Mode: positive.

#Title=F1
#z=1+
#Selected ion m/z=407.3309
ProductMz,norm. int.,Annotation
407.3305,100,C29H43O+ precursor
361.3271,23,
360.3237,48,
215.1792,18,C16H23+
203.1796,17,C15H23+
201.1636,54,C15H21+
187.1480,21,C14H19+
177.1638,12,C13H21+
173.1320,13,C13H17+
159.1167,22,C12H15+
149.1325,16,C11H17+
147.1164,13,C11H15+
145.1014,17,C11H13+
133.1012,16,C10H13+
121.1010,17,C9H13+
109.1009,12,C8H13+
107.0856,18,C8H11+
95.0854,14,C7H11+
-> The ion is C29H43O+. Confidence 0.97. Retention 501 s.

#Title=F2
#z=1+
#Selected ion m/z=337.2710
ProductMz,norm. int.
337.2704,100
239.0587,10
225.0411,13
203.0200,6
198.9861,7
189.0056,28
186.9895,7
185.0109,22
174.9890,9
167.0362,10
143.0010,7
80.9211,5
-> No annotation. Retention 474 s.

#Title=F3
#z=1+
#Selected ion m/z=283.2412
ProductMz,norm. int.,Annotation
283.2417,100,C21H31+ precursor
227.1783,8,C17H23+
213.1642,6,C16H21+
173.1326,8,C13H17+
130.0074,5,
121.1014,7,C9H13+
119.0853,7,C9H11+
97.1010,5,C7H13+
95.0854,11,C7H11+
83.0857,6,C6H11+
81.0699,8,C6H9+
69.0701,10,C5H9+
58.9939,5,
-> The ion is C21H31+. Confidence 0.92. Retention 479 s.
Structure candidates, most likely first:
  Allylestrenol, C=CCC1(O)CCC2C3CCC4=CCCCC4C3CCC21C as [M+H-H2O]+: 6%
  CC1C=C2CC(O)CCC2(C)C2CCC3(C)C(CCC3(C)O)C12 as [M+H-2H2O]+: 4%
  none of these: 90%

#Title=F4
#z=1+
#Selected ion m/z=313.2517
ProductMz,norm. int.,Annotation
313.2515,100,C22H33O+ precursor
296.2451,6,
295.2414,57,C22H31+
255.2109,30,C19H27+
199.1484,16,C15H19+
185.1329,10,C14H17+
175.1484,19,C13H19+
173.1330,14,C13H17+
165.1282,11,C11H17O+
161.1324,34,C12H17+
159.1173,11,C12H15+
145.1014,9,C11H13+
139.1116,21,C9H15O+
121.1017,11,C9H13+
109.1011,18,C8H13+
107.0857,13,C8H11+
95.0856,15,C7H11+
81.0704,10,C6H9+
-> The ion is C22H33O+. Confidence 0.98. Retention 484 s.
Structure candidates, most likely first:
  CC(C=O)C1CCC2C3=CC=C4CCCCC4(C)C3CCC21C as [M+H]+: 11%
  CC(C=O)C1CCC2C3CC=C4CC(O)CCC4(C)C3CCC12C as [M+H-H2O]+: 8%
  CC(=O)C1CCC2C3=CC=C4CC(C)CCC4(C)C3CCC12C as [M+H]+: 4%
  CC(=O)C1C(C)CC2C3CCC4CC=CCC4(C)C3=CCC21C as [M+H]+: 4%
  none of these: 73%

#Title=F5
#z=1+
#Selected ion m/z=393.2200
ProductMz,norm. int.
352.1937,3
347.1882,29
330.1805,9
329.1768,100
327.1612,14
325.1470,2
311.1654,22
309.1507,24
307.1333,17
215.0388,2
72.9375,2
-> Not annotated. Retention 494 s.

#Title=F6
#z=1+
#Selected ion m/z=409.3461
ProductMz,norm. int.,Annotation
409.3463,100,C29H45O+ precursor
215.1793,36,C16H23+
203.1791,26,C15H23+
201.1635,69,C15H21+
189.1637,22,C14H21+
187.1479,32,C14H19+
177.1635,40,C13H21+
175.1480,26,C13H19+
163.1481,24,C12H19+
161.1323,27,C12H17+
159.1169,26,C12H15+
149.1325,24,C11H17+
121.1010,34,C9H13+
119.0853,24,C9H11+
109.1011,37,C8H13+
107.0855,28,C8H11+
95.0854,40,C7H11+
81.0700,24,C6H9+
-> The ion is C29H45O+. Confidence 1.00. Retention 483 s.

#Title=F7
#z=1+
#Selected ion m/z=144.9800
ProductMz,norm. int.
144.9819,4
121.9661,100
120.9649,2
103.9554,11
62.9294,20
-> No annotation. Retention 495 s.

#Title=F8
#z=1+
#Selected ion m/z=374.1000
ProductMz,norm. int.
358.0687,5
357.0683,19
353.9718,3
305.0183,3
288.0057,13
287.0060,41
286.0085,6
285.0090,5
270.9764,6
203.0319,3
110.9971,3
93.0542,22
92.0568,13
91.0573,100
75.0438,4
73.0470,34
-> Unassigned. Retention 494 s.

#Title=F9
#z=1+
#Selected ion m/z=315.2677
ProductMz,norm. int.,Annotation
315.2680,100,C22H35O+ precursor
297.2573,88,C22H33+
243.2108,52,C18H27+
203.1794,49,C15H23+
201.1636,17,C15H21+
189.1636,17,C14H21+
187.1480,51,C14H19+
175.1479,11,C13H19+
173.1325,13,C13H17+
161.1323,20,C12H17+
147.1170,12,C11H15+
135.1166,13,C10H15+
123.1165,12,C9H15+
121.1010,16,C9H13+
109.1011,25,C8H13+
107.0855,16,C8H11+
95.0856,27,C7H11+
81.0699,13,C6H9+
-> The ion is C22H35O+. Likely class: Steroids and steroid derivatives. Confidence 1.00. Retention 478 s.

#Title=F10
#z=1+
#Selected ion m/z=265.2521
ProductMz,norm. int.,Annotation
265.2523,100,C18H33O+ precursor
247.2418,53,C18H31+
163.1477,18,C12H19+
149.1324,33,C11H17+
135.1167,40,C10H15+
121.1011,46,C9H13+
111.1167,24,C8H15+
109.1011,34,C8H13+
107.0854,30,C8H11+
97.1012,53,C7H13+
95.0854,68,C7H11+
93.0698,25,C7H9+
83.0856,51,C6H11+
81.0700,49,C6H9+
69.0702,62,C5H9+
67.0545,28,C5H7+
57.0703,19,C4H9+
55.0547,21,C4H7+
-> FA 18:1, C18H34O2, [M+H-H2O]+ (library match). Double-bond position and branching are not determined. Class: fatty acid. Retention 476 s.

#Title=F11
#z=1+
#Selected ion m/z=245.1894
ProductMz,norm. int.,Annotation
245.1899,100,C17H25O+ precursor
227.1794,86,C17H23+
217.1590,14,C15H21O+
203.1790,16,C15H23+
201.1636,26,C15H21+
187.1481,34,C14H19+
185.1324,11,C14H17+
171.1164,15,C13H15+
159.1169,29,C12H15+
149.1325,39,C11H17+
145.1012,11,C11H13+
139.1118,14,C9H15O+
133.1010,17,C10H13+
121.1010,10,C9H13+
107.0855,11,C8H11+
97.0648,42,C6H9O+
95.0855,15,C7H11+
93.0699,33,C7H9+
-> The ion is C17H25O+. Confidence 1.00. Retention 484 s.

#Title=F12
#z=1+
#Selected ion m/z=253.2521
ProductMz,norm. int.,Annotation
253.2524,24,C17H33O+ precursor
235.2420,9,C17H31+
169.1588,4,C11H21O+
141.1273,64,C9H17O+
137.1323,5,C10H17+
123.1167,37,C9H15+
111.1168,9,C8H15+
109.1011,31,C8H13+
97.1011,18,C7H13+
95.0855,36,C7H11+
83.0856,15,C6H11+
81.0700,73,C6H9+
73.0650,8,C4H9O+
71.0858,100,C5H11+
69.0702,16,C5H9+
67.0546,31,C5H7+
57.0703,90,C4H9+
55.0547,10,C4H7+
-> The ion is C17H33O+. Likely class: Fatty Acyls. Confidence 1.00. Retention 489 s.

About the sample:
Species: Mus musculus
MS platform: Q Exactive
Sleep: sleep deprivation
Latitude and longitude as deposited: 42.06 N, 87.67 W
Material: stool
Treatment: MV
Extract: methanol-water (1:1)
Time: post stress
Method: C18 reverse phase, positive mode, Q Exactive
Strain: C57BL/6N
Title: ONR Primary - Stool
MassIVE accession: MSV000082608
